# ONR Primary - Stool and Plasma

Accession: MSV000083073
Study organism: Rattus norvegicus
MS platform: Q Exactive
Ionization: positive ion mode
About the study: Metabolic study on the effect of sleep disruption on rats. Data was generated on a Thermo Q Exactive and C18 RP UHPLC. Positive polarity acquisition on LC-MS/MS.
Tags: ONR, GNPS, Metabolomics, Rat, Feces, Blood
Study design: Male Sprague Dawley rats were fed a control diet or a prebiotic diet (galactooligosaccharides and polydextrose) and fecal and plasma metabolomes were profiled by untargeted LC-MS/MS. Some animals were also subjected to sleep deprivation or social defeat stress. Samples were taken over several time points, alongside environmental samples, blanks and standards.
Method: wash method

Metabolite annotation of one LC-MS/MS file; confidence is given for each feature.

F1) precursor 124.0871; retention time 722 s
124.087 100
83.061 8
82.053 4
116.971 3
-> Composition C6H10N3+; not identified further.

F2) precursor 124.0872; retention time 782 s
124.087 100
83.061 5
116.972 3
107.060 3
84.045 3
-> Fragment formulas: 107.060 C6H7N2+, 83.061 C4H7N2+. Composition C6H10N3+; not identified further. Likely class: Diazines.

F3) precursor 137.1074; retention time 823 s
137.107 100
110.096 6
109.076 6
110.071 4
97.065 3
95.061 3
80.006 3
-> Assigned ions: 110.096 C7H12N+, 109.076 C6H9N2+, 95.061 C5H7N2+. Likely formula C8H12N2 ([M+H]+, ion C8H13N2+).
Chance of each structure for C8H12N2 [M+H]+: 2-Methyl-5-propylpyrazine, CCCc1cnc(C)cn1, p=0.14 | 2-methanimidoyl-N-methylcyclohex-2-en-1-imine, CN=C1CCCC=C1C=N, p=0.07 | N'-[(1E,3Z)-3-methylhexa-1,3,5-trienyl]methanimidamide, C=CC=C(C)C=CN=CN, p=0.04 | something else, p=0.75

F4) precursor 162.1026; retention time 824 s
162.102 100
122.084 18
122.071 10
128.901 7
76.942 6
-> Likely formula C9H11N3 ([M+H]+, ion C9H12N3+).

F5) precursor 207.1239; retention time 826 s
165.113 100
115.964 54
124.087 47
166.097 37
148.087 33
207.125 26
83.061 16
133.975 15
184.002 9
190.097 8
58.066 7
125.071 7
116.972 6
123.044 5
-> Assigned ions: 166.097 C8H12N3O+, 165.113 C8H13N4+, 124.087 C6H10N3+. Composition C10H15N4O+; not identified further.
